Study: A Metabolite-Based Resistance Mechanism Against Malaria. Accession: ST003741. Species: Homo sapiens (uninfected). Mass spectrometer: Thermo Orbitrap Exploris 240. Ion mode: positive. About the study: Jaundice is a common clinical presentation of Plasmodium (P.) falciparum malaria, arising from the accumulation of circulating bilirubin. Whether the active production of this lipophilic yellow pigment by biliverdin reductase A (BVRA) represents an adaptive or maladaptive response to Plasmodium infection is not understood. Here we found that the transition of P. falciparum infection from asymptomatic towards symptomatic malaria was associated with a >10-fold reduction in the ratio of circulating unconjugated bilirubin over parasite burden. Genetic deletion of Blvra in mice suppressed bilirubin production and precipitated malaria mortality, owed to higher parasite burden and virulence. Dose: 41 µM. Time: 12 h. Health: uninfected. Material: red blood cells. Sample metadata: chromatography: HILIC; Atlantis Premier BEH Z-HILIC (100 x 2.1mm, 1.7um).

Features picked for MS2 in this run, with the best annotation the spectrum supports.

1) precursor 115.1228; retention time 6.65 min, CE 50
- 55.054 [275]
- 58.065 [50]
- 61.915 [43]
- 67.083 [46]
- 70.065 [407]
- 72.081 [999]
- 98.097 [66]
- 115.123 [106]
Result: Ion C6H15N2+, likely [M+H]+ of C6H14N2; structure open. Confidence 0.92.
Assigned peaks: 55.054: C4H7+; 58.065: C3H8N+; 70.065: C4H8N+; 72.081: C4H10N+; 98.097: C6H12N+; 115.123: precursor

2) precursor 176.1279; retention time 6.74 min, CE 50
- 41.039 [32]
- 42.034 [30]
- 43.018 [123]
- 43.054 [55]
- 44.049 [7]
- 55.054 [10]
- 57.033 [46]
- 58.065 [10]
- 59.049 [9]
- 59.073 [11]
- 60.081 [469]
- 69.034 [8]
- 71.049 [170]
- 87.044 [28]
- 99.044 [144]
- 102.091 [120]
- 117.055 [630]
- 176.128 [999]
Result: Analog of Carnitine (C[N+](C)(C)CC(O)CC(=O)[O-]); mass difference +14.0157, +CH2. That gives C8H17NO3 ([M+H]+). Most simply one more CH2 (methylated form or homolog), position undetermined.
Assigned peaks: 41.039: C3H5+; 43.018: C2H3O+; 43.054: C3H7+; 55.054: C4H7+; 57.033: C3H5O+; 58.065: C3H8N+; 60.081: C3H10N+; 71.049: C4H7O+; 99.044: C5H7O2+; 102.091: C5H12NO+; 117.055: C5H9O3+; 176.128: precursor

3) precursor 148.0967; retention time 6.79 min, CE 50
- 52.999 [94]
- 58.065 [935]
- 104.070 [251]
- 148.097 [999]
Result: Composition C6H14NO3+; not identified further. Confidence 1.00.
Assigned peaks: 58.065: C3H8N+; 104.070: C4H10NO2+; 148.097: precursor

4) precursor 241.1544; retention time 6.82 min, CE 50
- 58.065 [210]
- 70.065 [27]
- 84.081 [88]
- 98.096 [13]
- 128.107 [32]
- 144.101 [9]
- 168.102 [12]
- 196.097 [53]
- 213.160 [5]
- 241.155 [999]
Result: Composition C12H21N2O3+; not identified further. Confidence 1.00.
Possible structures (probability): N,N-dimethyl-prolyl-proline, C[N+]1(C)CCCC1C(=O)N1CCCC1C(=O)O as [M]+ (30%); CN(C)CCC=CC(=O)N1CCCC1C(=O)O as [M+H]+ (in silico) (3%); not listed (67%)
Assigned peaks: 58.065: C3H8N+; 70.065: C4H8N+; 84.081: C5H10N+; 98.096: C6H12N+; 128.107: C7H14NO+; 144.101: C7H14NO2+; 168.102: C9H14NO2+; 196.097: C10H14NO3+; 241.155: precursor

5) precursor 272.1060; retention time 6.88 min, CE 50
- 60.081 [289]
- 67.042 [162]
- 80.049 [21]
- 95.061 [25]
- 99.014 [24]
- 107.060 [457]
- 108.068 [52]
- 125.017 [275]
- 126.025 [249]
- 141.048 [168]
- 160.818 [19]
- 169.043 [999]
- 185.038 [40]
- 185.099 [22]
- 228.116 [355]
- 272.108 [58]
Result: Composition C11H18N3O3S+; not identified further. Confidence 1.00.
Assigned peaks: 60.081: C3H10N+; 107.060: C6H7N2+; 125.017: C5H5N2S+; 126.025: C5H6N2S+•; 141.048: C6H9N2S+; 169.043: C7H9N2OS+; 185.038: C7H9N2O2S+; 228.116: C10H18N3OS+; 272.108: precursor

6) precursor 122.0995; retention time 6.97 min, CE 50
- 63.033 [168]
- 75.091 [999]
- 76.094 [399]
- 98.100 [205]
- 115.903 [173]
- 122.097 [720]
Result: No annotation.

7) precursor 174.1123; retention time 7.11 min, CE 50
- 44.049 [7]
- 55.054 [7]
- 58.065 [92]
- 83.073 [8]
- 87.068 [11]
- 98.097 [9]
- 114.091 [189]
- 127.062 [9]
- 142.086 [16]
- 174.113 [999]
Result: Composition C8H16NO3+; not identified further. Confidence 1.00.
Possible structures for C8H16NO3 [M]+ (probability): COC(=O)C1CC(O)C[N+]1(C)C (in silico) (12%); COC(=O)C1C(O)CC[N+]1(C)C (in silico) (7%); not listed (81%)
Assigned peaks: 58.065: C3H8N+; 98.097: C6H12N+; 114.091: C6H12NO+; 142.086: C7H12NO2+; 174.113: precursor

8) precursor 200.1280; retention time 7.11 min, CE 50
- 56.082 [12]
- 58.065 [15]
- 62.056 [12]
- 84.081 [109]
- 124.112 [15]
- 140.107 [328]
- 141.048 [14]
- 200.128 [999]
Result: Composition C10H18NO3+; not identified further. Confidence 0.99.
Assigned peaks: 58.065: C3H8N+; 84.081: C5H10N+; 124.112: C8H14N+; 140.107: C8H14NO+; 200.128: precursor

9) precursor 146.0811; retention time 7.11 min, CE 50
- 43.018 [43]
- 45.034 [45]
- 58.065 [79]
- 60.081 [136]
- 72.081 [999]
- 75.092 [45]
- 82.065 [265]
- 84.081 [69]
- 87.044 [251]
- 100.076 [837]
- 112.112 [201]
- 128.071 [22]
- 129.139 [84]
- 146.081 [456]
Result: Ion C6H12NO3+, likely [M+H]+ of C6H11NO3; structure open. Confidence 0.98.
Possible structures for C6H11NO3 [M+H]+ (probability): 3-amino-4-methyl-2-oxopentanoic acid, CC(C)C(N)C(=O)C(=O)O (10%); CN1CC(O)CC1C(=O)O (7%); O=C(O)C1CCC(O)CN1 (5%); N-Isobutyrylglycine, CC(C)C(=O)NCC(=O)O (3%); not listed (75%)
Assigned peaks: 43.018: C2H3O+; 45.034: C2H5O+; 58.065: C3H8N+; 60.081: C3H10N+; 72.081: C4H10N+; 82.065: C5H8N+; 84.081: C5H10N+; 87.044: C4H7O2+; 100.076: C5H10NO+; 146.081: precursor

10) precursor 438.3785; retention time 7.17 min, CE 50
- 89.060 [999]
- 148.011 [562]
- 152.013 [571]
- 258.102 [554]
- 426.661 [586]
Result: Unassigned.

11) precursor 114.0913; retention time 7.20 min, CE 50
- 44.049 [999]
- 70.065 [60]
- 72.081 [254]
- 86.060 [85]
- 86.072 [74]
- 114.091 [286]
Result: Composition C6H12NO+; not identified further. Confidence 0.97.
Assigned peaks: 44.049: C2H6N+; 70.065: C4H8N+; 72.081: C4H10N+; 86.060: C4H8NO+; 114.091: precursor

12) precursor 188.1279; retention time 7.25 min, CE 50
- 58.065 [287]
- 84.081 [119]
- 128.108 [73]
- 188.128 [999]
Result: Composition C9H18NO3+; not identified further. Confidence 0.99.
Possible structures for C9H18NO3 [M]+ (probability): CC(=O)OC1CC[N+](C)(C)CCO1 (in silico) (14%); not listed (86%)
Assigned peaks: 58.065: C3H8N+; 84.081: C5H10N+; 128.108: C7H14NO+; 188.128: precursor
